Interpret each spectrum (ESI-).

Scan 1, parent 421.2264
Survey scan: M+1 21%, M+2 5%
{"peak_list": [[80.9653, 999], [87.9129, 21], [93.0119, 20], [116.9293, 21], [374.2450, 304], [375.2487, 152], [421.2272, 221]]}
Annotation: Ion C20H37O7S-, likely [M-H]- of C20H38O7S; structure open. Class: Fatty Acyls. It comes off at 5.8 min. Energy setting: 30.
Peaks:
  m/z 80.9653 HO3S-
  m/z 421.2272 precursor
Structure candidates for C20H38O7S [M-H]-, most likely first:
  Docusate, CCCCC(CC)COC(=O)CC(C(=O)OCC(CC)CCCC)S(=O)(=O)O, p=30%
  1,4-dioctoxy-1,4-dioxobutane-2-sulfonic acid, CCCCCCCCOC(=O)CC(C(=O)OCCCCCCCC)S(=O)(=O)O, p=11%
  CC(COC(=O)CC(C(=O)OCC(C)CC(C)(C)C)S(=O)(=O)O)CC(C)(C)C, p=8%
  2,3-bis(2-ethylhexyl)-2-sulfobutanedioic acid, CCCCC(CC)CC(C(=O)O)C(CC(CC)CCCC)(C(=O)O)S(=O)(=O)O, p=7%
  1,4-di(octan-4-yloxy)-1,4-dioxobutane-2-sulfonic acid, CCCCC(CCC)OC(=O)CC(C(=O)OC(CCC)CCCC)S(=O)(=O)O, p=5%
  not listed, p=39%

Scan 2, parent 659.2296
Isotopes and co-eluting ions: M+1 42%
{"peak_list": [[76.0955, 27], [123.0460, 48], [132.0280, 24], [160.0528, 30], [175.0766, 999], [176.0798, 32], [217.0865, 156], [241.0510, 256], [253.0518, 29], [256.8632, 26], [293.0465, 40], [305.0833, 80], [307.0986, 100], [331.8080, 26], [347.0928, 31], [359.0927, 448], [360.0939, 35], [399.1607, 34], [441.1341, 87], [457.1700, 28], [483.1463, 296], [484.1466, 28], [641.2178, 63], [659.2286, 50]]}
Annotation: The ion is C40H35O9-. It comes off at 6.0 min. Energy setting: 30.
Peaks:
  m/z 123.0460 C7H7O2-
  m/z 175.0766 C11H11O2-
  m/z 217.0865 C13H13O3-
  m/z 241.0510 C14H9O4-
  m/z 293.0465 C17H9O5-
  m/z 305.0833 C19H13O4-
  m/z 307.0986 C19H15O4-
  m/z 359.0927 C22H15O5-
  m/z 441.1341 C27H21O6-
  m/z 483.1463 C29H23O7- (C11H12O2 lost)
  m/z 641.2178 C40H33O8- (H2O lost)
  m/z 659.2286 precursor

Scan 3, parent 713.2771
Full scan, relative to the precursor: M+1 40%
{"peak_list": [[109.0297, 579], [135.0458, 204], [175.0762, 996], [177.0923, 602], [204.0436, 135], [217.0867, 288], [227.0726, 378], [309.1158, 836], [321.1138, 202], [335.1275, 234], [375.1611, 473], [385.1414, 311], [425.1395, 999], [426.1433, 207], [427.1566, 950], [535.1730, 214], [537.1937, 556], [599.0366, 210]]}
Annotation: Ion C44H41O9-, likely [M-H]- of C44H42O9; structure open. Class: 2-arylbenzofuran flavonoids. It comes off at 6.0 min. Energy setting: 30.
Peaks:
  m/z 109.0297 C6H5O2-
  m/z 135.0458 C8H7O2-
  m/z 175.0762 C11H11O2-
  m/z 177.0923 C11H13O2-
  m/z 204.0436 C11H8O4-•
  m/z 217.0867 C13H13O3-
  m/z 227.0726 C14H11O3-
  m/z 321.1138 C20H17O4-
  m/z 375.1611 C24H23O4-
  m/z 425.1395 C27H21O5-
  m/z 427.1566 C27H23O5-
  m/z 537.1937 C33H29O7- (C11H12O2 lost)
Structure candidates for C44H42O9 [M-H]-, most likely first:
  CC(C)=CCc1c(O)ccc2cc(-c3cc(O)c(C4C=C(C)CC(c5ccc(O)cc5O)C4C(=O)c4ccc5c(c4O)C=CC(C)(C)O5)c(O)c3)oc12 (in silico), p=13%
  not listed, p=87%

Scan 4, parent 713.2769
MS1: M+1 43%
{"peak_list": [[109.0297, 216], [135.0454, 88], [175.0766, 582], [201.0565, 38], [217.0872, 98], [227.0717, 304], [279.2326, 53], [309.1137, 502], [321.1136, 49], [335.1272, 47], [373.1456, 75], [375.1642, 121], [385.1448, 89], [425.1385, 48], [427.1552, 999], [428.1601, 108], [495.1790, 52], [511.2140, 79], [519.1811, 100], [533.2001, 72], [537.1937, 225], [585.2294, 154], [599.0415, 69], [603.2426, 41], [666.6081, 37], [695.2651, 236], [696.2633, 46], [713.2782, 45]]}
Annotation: Ion C44H41O9-, likely [M-H]- of C44H42O9; structure open. It comes off at 6.7 min. Energy setting: 30.
Peaks:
  m/z 109.0297 C6H5O2-
  m/z 135.0454 C8H7O2-
  m/z 175.0766 C11H11O2-
  m/z 217.0872 C13H13O3-
  m/z 227.0717 C14H11O3-
  m/z 309.1137 C19H17O4-
  m/z 321.1136 C20H17O4-
  m/z 373.1456 C24H21O4-
  m/z 385.1448 C25H21O4-
  m/z 425.1385 C27H21O5-
  m/z 427.1552 C27H23O5-
  m/z 511.2140 C32H31O6-
  m/z 519.1811 C33H27O6- (C11H14O3 lost)
  m/z 533.2001 C34H29O6- (C10H12O3 lost)
  m/z 537.1937 C33H29O7- (C11H12O2 lost)
  m/z 585.2294 C38H33O6- (C6H8O3 lost)
  m/z 603.2426 C38H35O7- (C6H6O2 lost)
  m/z 695.2651 C44H39O8- (H2O lost)
  m/z 713.2782 precursor
Structure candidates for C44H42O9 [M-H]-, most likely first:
  CC(C)=CCc1c(O)ccc2cc(-c3cc(O)c(C4C=C(C)CC(c5ccc(O)cc5O)C4C(=O)c4ccc5c(c4O)C=CC(C)(C)O5)c(O)c3)oc12 (in silico), p=13%
  not listed, p=87%

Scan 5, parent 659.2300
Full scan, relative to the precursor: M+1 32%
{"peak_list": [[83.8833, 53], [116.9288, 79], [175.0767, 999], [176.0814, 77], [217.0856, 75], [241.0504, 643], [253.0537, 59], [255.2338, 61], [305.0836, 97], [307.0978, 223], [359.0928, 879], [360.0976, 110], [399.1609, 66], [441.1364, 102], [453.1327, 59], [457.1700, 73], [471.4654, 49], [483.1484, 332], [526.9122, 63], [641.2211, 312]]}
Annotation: Ion C40H35O9-, likely [M-H]- of C40H36O9; structure open. It comes off at 6.7 min. Energy setting: 30.
Peaks:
  m/z 175.0767 C11H11O2-
  m/z 241.0504 C14H9O4-
  m/z 305.0836 C19H13O4-
  m/z 307.0978 C19H15O4-
  m/z 359.0928 C22H15O5-
  m/z 399.1609 C26H23O4-
  m/z 441.1364 C27H21O6-
  m/z 483.1484 C29H23O7- (C11H12O2 lost)
  m/z 641.2211 C40H33O8- (H2O lost)

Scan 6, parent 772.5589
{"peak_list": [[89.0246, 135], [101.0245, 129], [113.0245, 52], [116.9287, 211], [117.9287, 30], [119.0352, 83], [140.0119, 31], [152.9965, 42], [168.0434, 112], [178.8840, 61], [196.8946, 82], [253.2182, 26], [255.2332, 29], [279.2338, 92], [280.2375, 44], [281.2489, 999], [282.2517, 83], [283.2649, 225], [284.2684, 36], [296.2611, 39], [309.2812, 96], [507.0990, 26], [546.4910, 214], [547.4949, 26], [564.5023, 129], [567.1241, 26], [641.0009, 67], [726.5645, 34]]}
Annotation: The ion is C42H78NO11-. Class: Sphingolipids. It comes off at 6.8 min. Energy setting: 30.
Peaks:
  m/z 89.0246 C3H5O3-
  m/z 101.0245 C4H5O3-
  m/z 113.0245 C5H5O3-
  m/z 119.0352 C4H7O4-
  m/z 168.0434 C8H8O4-•
  m/z 279.2338 C18H31O2-
  m/z 281.2489 C18H33O2-
  m/z 283.2649 C18H35O2-
  m/z 309.2812 C20H37O2-
  m/z 546.4910 C35H64NO3-
  m/z 564.5023 C35H66NO4-

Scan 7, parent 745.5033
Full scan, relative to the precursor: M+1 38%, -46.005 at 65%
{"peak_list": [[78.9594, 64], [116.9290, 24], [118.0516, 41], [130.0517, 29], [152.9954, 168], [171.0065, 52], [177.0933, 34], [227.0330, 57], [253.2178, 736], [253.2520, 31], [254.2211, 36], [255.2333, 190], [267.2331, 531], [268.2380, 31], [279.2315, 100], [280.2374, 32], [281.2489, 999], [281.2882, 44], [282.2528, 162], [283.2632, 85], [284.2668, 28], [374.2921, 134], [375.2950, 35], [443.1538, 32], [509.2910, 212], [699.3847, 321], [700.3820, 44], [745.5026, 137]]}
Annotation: PG 34:2, C40H75O10P, [M-H]-; phosphatidylglycerol (or its isomer BMP) by its class-specific fragments. Only the total of carbons and double bonds is known. It comes off at 6.8 min. Energy setting: 30.
Peaks:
  m/z 78.9594 O3P-
  m/z 152.9954 C3H6O5P-
  m/z 171.0065 C3H8O6P-
  m/z 227.0330 C6H12O7P-
  m/z 253.2178 C16H29O2-
  m/z 255.2333 C16H31O2-
  m/z 267.2331 C17H31O2-
  m/z 281.2489 C18H33O2-
  m/z 509.2910 C24H46O9P-
  m/z 745.5026 precursor

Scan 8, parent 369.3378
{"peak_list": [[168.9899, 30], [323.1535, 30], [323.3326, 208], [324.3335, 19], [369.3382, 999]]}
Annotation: The ion is C23H45O3-. Class: Fatty Acyls. It comes off at 6.9 min. Energy setting: 30.
Peaks:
  m/z 323.3326 C22H43O- (CH2O2 lost)
  m/z 369.3382 precursor

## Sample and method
MS platform: Thermo Orbitrap Exploris 120
Group: psychrophile
Method: negative ion mode
Treatment: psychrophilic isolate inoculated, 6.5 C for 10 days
Strain: isolate D73
Material: sterilized milk culture
This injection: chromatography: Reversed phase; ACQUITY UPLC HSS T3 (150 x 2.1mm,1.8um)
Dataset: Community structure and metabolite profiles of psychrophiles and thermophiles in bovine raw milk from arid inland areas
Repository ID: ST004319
